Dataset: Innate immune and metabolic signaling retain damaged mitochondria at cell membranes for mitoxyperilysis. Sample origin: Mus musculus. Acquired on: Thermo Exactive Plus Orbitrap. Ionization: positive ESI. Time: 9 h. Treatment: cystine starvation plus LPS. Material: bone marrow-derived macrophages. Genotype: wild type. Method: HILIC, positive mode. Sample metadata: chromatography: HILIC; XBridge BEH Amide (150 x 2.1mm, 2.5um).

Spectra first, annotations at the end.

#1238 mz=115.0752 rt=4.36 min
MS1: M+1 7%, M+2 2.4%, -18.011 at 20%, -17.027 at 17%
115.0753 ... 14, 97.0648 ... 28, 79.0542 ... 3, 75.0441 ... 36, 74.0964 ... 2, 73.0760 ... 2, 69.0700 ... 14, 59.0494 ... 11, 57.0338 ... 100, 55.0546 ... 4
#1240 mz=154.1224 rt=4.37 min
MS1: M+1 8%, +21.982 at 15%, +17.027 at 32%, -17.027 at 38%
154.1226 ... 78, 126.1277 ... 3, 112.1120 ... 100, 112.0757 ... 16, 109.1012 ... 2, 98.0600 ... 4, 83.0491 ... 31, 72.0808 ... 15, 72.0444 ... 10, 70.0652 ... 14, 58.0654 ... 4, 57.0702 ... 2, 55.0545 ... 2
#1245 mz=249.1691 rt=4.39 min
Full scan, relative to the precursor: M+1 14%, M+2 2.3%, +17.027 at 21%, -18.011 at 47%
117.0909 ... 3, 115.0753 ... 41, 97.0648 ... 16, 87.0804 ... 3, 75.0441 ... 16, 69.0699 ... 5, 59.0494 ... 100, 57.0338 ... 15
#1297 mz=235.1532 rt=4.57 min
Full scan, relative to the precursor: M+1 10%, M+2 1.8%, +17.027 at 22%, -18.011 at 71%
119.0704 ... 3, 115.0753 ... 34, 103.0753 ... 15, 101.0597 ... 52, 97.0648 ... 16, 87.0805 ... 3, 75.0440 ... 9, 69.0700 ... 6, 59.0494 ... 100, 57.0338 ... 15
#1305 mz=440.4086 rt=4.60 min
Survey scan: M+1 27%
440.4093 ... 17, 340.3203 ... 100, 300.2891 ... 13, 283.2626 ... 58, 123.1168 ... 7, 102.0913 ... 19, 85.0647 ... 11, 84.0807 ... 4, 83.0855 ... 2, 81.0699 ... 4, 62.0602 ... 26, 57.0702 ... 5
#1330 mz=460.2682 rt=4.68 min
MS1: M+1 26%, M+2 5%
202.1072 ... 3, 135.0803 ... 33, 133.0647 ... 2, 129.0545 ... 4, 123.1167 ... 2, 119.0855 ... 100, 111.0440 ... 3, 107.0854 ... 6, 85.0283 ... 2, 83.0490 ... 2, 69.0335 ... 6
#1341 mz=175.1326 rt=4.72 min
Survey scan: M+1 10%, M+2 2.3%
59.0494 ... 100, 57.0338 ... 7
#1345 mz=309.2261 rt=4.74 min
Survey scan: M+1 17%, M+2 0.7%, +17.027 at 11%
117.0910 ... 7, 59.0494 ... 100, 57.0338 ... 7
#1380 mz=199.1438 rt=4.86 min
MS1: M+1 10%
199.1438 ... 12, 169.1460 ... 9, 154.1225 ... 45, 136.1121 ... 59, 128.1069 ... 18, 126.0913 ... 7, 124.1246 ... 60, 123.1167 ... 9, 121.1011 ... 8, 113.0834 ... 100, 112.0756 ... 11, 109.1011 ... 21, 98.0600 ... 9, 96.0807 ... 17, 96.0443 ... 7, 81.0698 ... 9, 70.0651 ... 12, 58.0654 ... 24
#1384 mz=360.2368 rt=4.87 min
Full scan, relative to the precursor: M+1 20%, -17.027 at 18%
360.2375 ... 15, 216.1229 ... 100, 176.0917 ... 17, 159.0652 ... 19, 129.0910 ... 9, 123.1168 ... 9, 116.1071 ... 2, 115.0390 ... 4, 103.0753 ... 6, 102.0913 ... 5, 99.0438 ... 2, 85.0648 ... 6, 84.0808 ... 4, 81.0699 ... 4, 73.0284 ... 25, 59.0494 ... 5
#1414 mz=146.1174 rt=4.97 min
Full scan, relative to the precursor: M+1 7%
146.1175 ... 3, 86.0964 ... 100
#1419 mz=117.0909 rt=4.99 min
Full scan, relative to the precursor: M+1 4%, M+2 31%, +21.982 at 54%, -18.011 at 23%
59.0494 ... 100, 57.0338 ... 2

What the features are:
1238 (115.0752): Composition C6H11O2+; not identified further.
Peaks:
- 55.0546 = C4H7+ (C2H4O2 lost)
- 57.0338 = C3H5O+ (C3H6O lost)
- 59.0494 = C3H7O+ (C3H4O lost)
- 69.0700 = C5H9+ (CH2O2 lost)
- 75.0441 = C3H7O2+ (C3H4 lost)
- 97.0648 = C6H9O+ (H2O lost)
- 115.0753 = C6H11O2+ (precursor)
1240 (154.1224): Best ion formula, uncertain: C9H16NO+. (p = 0.78).
Peaks:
- 70.0652 = C4H8N+ (C5H8O lost)
- 72.0444 = C3H6NO+ (C6H10 lost)
- 72.0808 = C4H10N+ (C5H6O lost)
- 83.0491 = C5H7O+ (C4H9N lost)
- 112.0757 = C6H10NO+ (C3H6 lost)
- 112.1120 = C7H14N+ (C2H2O lost)
- 154.1226 = C9H16NO+ (precursor)
1245 (249.1691): C12H25O5+; most likely C12H24O5 as [M+H]+. No structure assigned.
Peaks:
- 57.0338 = C3H5O+ (C9H20O4 lost)
- 59.0494 = C3H7O+ (C9H18O4 lost)
- 69.0699 = C5H9+ (C7H16O5 lost)
- 75.0441 = C3H7O2+ (C9H18O3 lost)
- 97.0648 = C6H9O+ (C6H16O4 lost)
- 115.0753 = C6H11O2+ (C6H14O3 lost)
1297 (235.1532): C11H23O5+; most likely C11H22O5 as [M+H]+. No structure assigned. (p = 0.85).
Peaks:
- 57.0338 = C3H5O+ (C8H18O4 lost)
- 59.0494 = C3H7O+ (C8H16O4 lost)
- 69.0700 = C5H9+ (C6H14O5 lost)
- 75.0440 = C3H7O2+ (C8H16O3 lost)
- 97.0648 = C6H9O+ (C5H14O4 lost)
- 101.0597 = C5H9O2+ (C6H14O3 lost)
- 103.0753 = C5H11O2+ (C6H12O3 lost)
- 115.0753 = C6H11O2+ (C5H12O3 lost)
1305 (440.4086): C27H54NO3+; most likely C27H53NO3 as [M+H]+. No structure assigned. Class: Fatty Acyls. (p = 0.98).
Peaks:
- 57.0702 = C4H9+
- 62.0602 = C2H8NO+
- 84.0807 = C5H10N+
- 85.0647 = C5H9O+
- 102.0913 = C5H12NO+
- 123.1168 = C9H15+
- 283.2626 = C18H35O2+ (C9H19NO lost)
- 300.2891 = C18H38NO2+ (C9H16O lost)
- 340.3203 = C21H42NO2+ (C6H12O lost)
- 440.4093 = C27H54NO3+ (precursor)
Possible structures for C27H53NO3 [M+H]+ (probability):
- CCCCCCCCCCCCCCCC(=O)OCCN1C(C)(C)CC(O)CC1(C)C (in silico) (20%)
- something else (80%)
1330 (460.2682): Formula only (level 4): ion C26H38NO6+; adduct uncertain.
Peaks:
- 69.0335 = C4H5O+
- 107.0854 = C8H11+
- 119.0855 = C9H11+
- 129.0545 = C6H9O3+
- 135.0803 = C9H11O+
1341 (175.1326): C9H19O3+; most likely C9H18O3 as [M+H]+. No structure assigned.
Peaks:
- 57.0338 = C3H5O+ (C6H14O2 lost)
- 59.0494 = C3H7O+ (C6H12O2 lost)
Possible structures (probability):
- 2,4,6-Triethyl-1,3,5-trioxane, CCC1OC(CC)OC(CC)O1 as [M+H]+ (30%)
- 2,5,8-trimethyl-1,4,7-trioxonane, CC1COC(C)COC(C)CO1 as [M+H]+ (5%)
- 2-[2-(2-hydroxypropoxy)propoxy]propan-1-ol, CC(O)COC(C)COC(C)CO as [M+H-H2O]+ (4%)
- 2,5,9-trimethyl-1,4,7-trioxonane, CC1COCC(C)OC(C)CO1 as [M+H]+ (3%)
- 2-(2-prop-1-enoxypropoxy)propan-1-ol, CC=COC(C)COC(C)CO as [M+H]+ (3%)
- something else (55%)
1345 (309.2261): C15H33O6+; most likely C15H32O6 as [M+H]+. No structure assigned. Class: Organooxygen compounds.
Peaks:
- 57.0338 = C3H5O+
- 59.0494 = C3H7O+
- 117.0910 = C6H13O2+ (C9H20O4 lost)
Possible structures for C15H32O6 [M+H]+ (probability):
- PPG (5), CC(O)COC(C)COC(C)COC(C)COC(C)CO (28%)
- CC(O)COCC(C)OC(C)COCC(C)OC(C)CO (8%)
- CC(O)COC(C)COCC(C)OCC(C)OCC(C)O (4%)
- OCCCOCCCOCCCOCCCOCCCO (3%)
- something else (57%)
1380 (199.1438): Composition C10H19N2O2+; not identified further.
Peaks:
- 58.0654 = C3H8N+ (C7H11NO2 lost)
- 70.0651 = C4H8N+ (C6H11NO2 lost)
- 81.0698 = C6H9+ (C4H10N2O2 lost)
- 96.0443 = C5H6NO+ (C5H13NO lost)
- 96.0807 = C6H10N+ (C4H9NO2 lost)
- 98.0600 = C5H8NO+ (C5H11NO lost)
- 109.1011 = C8H13+ (C2H6N2O2 lost)
- 112.0756 = C6H10NO+ (C4H9NO lost)
- 121.1011 = C9H13+ (CH6N2O2 lost)
- 123.1167 = C9H15+ (CH4N2O2 lost)
- 126.0913 = C7H12NO+ (C3H7NO lost)
- 128.1069 = C7H14NO+ (C3H5NO lost)
- 136.1121 = C9H14N+ (CH5NO2 lost)
- 154.1225 = C9H16NO+ (CH3NO lost)
- 199.1438 = C10H19N2O2+ (precursor)
1384 (360.2368): Best ion formula, uncertain: C18H34NO6+. (p = 0.58).
Peaks:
- 59.0494 = C3H7O+
- 73.0284 = C3H5O2+
- 84.0808 = C5H10N+
- 85.0648 = C5H9O+
- 102.0913 = C5H12NO+
- 103.0753 = C5H11O2+
- 115.0390 = C5H7O3+
- 123.1168 = C9H15+
- 129.0910 = C7H13O2+
- 159.0652 = C7H11O4+
- 176.0917 = C7H14NO4+ (C11H20O2 lost)
- 216.1229 = C10H18NO4+ (C8H16O2 lost)
- 360.2375 = C18H34NO6+ (precursor)
1414 (146.1174): Composition C7H16NO2+; not identified further. Class: Carboxylic acids and derivatives. (p = 0.97).
Peaks:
- 86.0964 = C5H12N+ (C2H4O2 lost)
- 146.1175 = C7H16NO2+ (precursor)
1419 (117.0909): Composition C6H13O2+; not identified further. May be an in-source fragment. (p = 1.00).
Peaks:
- 59.0494 = C3H7O+ (C3H6O lost)
